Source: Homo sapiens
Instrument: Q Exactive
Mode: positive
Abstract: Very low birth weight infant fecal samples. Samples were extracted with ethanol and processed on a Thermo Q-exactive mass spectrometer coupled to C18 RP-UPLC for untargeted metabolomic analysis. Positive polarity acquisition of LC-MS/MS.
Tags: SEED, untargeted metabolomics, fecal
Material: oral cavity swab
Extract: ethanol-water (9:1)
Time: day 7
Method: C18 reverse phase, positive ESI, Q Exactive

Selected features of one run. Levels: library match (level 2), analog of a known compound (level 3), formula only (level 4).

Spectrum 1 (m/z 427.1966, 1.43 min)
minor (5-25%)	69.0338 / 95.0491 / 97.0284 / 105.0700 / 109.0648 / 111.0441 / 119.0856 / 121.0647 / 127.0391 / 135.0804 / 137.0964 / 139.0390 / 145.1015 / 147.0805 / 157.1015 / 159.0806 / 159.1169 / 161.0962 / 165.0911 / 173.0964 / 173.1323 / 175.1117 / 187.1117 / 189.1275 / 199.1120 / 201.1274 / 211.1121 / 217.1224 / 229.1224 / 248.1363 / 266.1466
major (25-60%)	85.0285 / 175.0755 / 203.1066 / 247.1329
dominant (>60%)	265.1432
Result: Ion C21H31O9+, likely [M+H]+ of C21H30O9; structure open. Confidence 0.95.
Peak formulas, by exact mass: 69.0338 C4H5O+ | 85.0285 C4H5O2+ | 95.0491 C6H7O+ | 97.0284 C5H5O2+ | 105.0700 C8H9+ | 109.0648 C7H9O+ | 111.0441 C6H7O2+ | 119.0856 C9H11+ | 121.0647 C8H9O+ | 127.0391 C6H7O3+ | 137.0964 C9H13O+ | 139.0390 C7H7O3+ | 145.1015 C11H13+ | 147.0805 C10H11O+ | 157.1015 C12H13+ | 159.0806 C11H11O+ | 159.1169 C12H15+ | 161.0962 C11H13O+ | 165.0911 C10H13O2+ | 173.0964 C12H13O+ | 173.1323 C13H17+ | 175.0755 C11H11O2+ | 175.1117 C12H15O+ | 187.1117 C13H15O+ | 189.1275 C13H17O+ | 199.1120 C14H15O+ | 201.1274 C14H17O+ | 203.1066 C13H15O2+ | 211.1121 C15H15O+ | 217.1224 C14H17O2+ | 229.1224 C15H17O2+ (C6H14O7 lost) | 247.1329 C15H19O3+ (C6H12O6 lost) | 265.1432 C15H21O4+ (C6H10O5 lost)

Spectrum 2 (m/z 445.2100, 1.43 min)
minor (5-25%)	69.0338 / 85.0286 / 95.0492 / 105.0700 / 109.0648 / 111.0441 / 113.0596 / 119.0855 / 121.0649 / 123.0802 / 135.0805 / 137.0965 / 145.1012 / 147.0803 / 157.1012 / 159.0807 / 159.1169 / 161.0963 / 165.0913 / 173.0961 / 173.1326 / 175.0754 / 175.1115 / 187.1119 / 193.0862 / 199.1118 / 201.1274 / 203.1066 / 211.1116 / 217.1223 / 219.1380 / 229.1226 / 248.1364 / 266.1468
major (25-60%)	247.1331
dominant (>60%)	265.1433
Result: C21H32O10, [M+H]+: O=C(O)C=C(C)C=CC1(O)C2(C)COC1(C)CC(OC1OC(CO)C(O)C(O)C1O)C2 or an isomer (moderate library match). Compound class: Lipids and lipid-like molecules / Prenol lipids.
Peak formulas, by exact mass: 85.0286 C4H5O2+ | 95.0492 C6H7O+ | 105.0700 C8H9+ | 109.0648 C7H9O+ | 111.0441 C6H7O2+ | 119.0855 C9H11+ | 121.0649 C8H9O+ | 145.1012 C11H13+ | 147.0803 C10H11O+ | 157.1012 C12H13+ | 159.0807 C11H11O+ | 159.1169 C12H15+ | 161.0963 C11H13O+ | 173.0961 C12H13O+ | 173.1326 C13H17+ | 175.0754 C11H11O2+ | 187.1119 C13H15O+ | 193.0862 C11H13O3+ | 199.1118 C14H15O+ | 201.1274 C14H17O+ | 211.1116 C15H15O+ | 217.1223 C14H17O2+ | 229.1226 C15H17O2+ | 247.1331 C15H19O3+ (C6H14O7 lost) | 265.1433 C15H21O4+ (C6H12O6 lost)

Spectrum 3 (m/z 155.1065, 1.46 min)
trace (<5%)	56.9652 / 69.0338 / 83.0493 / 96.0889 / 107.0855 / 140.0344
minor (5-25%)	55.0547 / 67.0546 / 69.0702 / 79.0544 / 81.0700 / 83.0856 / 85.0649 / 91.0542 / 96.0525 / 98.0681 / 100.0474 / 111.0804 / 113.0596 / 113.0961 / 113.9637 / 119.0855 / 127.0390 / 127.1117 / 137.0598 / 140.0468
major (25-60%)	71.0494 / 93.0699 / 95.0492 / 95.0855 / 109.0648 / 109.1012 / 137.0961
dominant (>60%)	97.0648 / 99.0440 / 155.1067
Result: The ion is C9H15O2+. Confidence 1.00.
Peak formulas, by exact mass: 55.0547 C4H7+ (C5H8O2 lost) | 67.0546 C5H7+ (C4H8O2 lost) | 69.0702 C5H9+ (C4H6O2 lost) | 71.0494 C4H7O+ (C5H8O lost) | 79.0544 C6H7+ (C3H8O2 lost) | 81.0700 C6H9+ (C3H6O2 lost) | 83.0493 C5H7O+ (C4H8O lost) | 83.0856 C6H11+ (C3H4O2 lost) | 85.0649 C5H9O+ (C4H6O lost) | 91.0542 C7H7+ (C2H8O2 lost) | 93.0699 C7H9+ (C2H6O2 lost) | 95.0492 C6H7O+ (C3H8O lost) | 95.0855 C7H11+ (C2H4O2 lost) | 97.0648 C6H9O+ (C3H6O lost) | 99.0440 C5H7O2+ (C4H8 lost) | 107.0855 C8H11+ (CH4O2 lost) | 109.0648 C7H9O+ (C2H6O lost) | 109.1012 C8H13+ (CH2O2 lost) | 111.0804 C7H11O+ (C2H4O lost) | 113.0596 C6H9O2+ (C3H6 lost) | 113.0961 C7H13O+ (C2H2O lost) | 119.0855 C9H11+ (2 H2O lost) | 127.1117 C8H15O+ (CO lost) | 137.0961 C9H13O+ (H2O lost) | 155.1067 C9H15O2+ precursor

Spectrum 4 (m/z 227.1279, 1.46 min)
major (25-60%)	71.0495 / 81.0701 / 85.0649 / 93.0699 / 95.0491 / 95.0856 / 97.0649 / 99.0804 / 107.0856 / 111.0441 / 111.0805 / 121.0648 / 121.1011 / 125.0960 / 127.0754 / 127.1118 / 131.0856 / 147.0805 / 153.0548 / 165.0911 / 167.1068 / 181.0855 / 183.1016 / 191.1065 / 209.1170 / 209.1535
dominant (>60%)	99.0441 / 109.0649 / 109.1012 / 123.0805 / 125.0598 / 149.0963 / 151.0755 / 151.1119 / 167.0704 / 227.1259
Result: No annotation.

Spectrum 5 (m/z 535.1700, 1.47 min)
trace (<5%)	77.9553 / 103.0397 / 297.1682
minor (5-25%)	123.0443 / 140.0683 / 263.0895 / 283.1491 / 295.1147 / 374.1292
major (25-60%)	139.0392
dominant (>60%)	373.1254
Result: No annotation.

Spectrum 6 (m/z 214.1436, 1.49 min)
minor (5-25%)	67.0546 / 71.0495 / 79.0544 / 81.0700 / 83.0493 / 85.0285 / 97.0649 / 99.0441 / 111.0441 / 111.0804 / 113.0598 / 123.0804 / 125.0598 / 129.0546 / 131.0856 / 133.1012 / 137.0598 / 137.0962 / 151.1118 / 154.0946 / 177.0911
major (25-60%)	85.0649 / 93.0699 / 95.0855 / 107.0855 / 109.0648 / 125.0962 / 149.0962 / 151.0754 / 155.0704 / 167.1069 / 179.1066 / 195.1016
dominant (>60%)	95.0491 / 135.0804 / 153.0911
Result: Ion C11H20NO3+, likely [M+NH4]+ of C11H16O3; structure open. Confidence 0.93.
Peak formulas, by exact mass: 67.0546 C5H7+ (C6H13NO3 lost) | 71.0495 C4H7O+ (C7H13NO2 lost) | 79.0544 C6H7+ (C5H13NO3 lost) | 81.0700 C6H9+ (C5H11NO3 lost) | 83.0493 C5H7O+ (C6H13NO2 lost) | 85.0285 C4H5O2+ (C7H15NO lost) | 85.0649 C5H9O+ (C6H11NO2 lost) | 93.0699 C7H9+ (C4H11NO3 lost) | 95.0491 C6H7O+ (C5H13NO2 lost) | 95.0855 C7H11+ (C4H9NO3 lost) | 97.0649 C6H9O+ (C5H11NO2 lost) | 99.0441 C5H7O2+ (C6H13NO lost) | 107.0855 C8H11+ (C3H9NO3 lost) | 109.0648 C7H9O+ (C4H11NO2 lost) | 111.0441 C6H7O2+ (C5H13NO lost) | 111.0804 C7H11O+ (C4H9NO2 lost) | 113.0598 C6H9O2+ (C5H11NO lost) | 125.0598 C7H9O2+ (C4H11NO lost) | 129.0546 C6H9O3+ (C5H11N lost) | 131.0856 C10H11+ (CH9NO3 lost) | 137.0598 C8H9O2+ (C3H11NO lost) | 137.0962 C9H13O+ (C2H7NO2 lost) | 149.0962 C10H13O+ (CH7NO2 lost) | 151.0754 C9H11O2+ (C2H9NO lost) | 151.1118 C10H15O+ (CH5NO2 lost) | 153.0911 C9H13O2+ (C2H7NO lost) | 155.0704 C8H11O3+ (C3H9N lost) | 167.1069 C10H15O2+ (CH5NO lost) | 179.1066 C11H15O2+ (H2O + NH3 lost)

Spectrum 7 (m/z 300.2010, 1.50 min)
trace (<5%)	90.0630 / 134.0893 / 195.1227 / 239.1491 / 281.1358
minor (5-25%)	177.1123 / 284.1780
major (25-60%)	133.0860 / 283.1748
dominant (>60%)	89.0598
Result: Hexaethylene glycol, OCCOCCOCCOCCOCCOCCO; C12H26O7, [M+NH4]+. No standard was run. Class: Organooxygen compounds. Confidence 0.94.
Possible structures for C12H26O7 [M+NH4]+ (probability): Hexaethylene glycol, OCCOCCOCCOCCOCCOCCO, p=0.94 | other, p=0.06
Peak formulas, by exact mass: 89.0598 C4H9O2+ from *CCOCCO | 283.1748 C12H27O7+ (NH3 lost)

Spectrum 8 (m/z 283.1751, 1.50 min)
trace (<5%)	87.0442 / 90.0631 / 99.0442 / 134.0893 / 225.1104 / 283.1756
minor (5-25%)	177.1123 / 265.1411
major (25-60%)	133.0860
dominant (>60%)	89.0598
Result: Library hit: Hexaethylene glycol; C12H26O7; [M+H]+; OCCOCCOCCOCCOCCOCCO. Belongs to Organooxygen compounds. Possibly an in-source product of 7.
Peak formulas, by exact mass: 87.0442 C4H7O2+ (C8H20O5 lost) | 89.0598 C4H9O2+ from *CCOCCO | 177.1123 C8H17O4+ from *CCOCCOCCOCCO | 283.1756 C12H27O7+ precursor
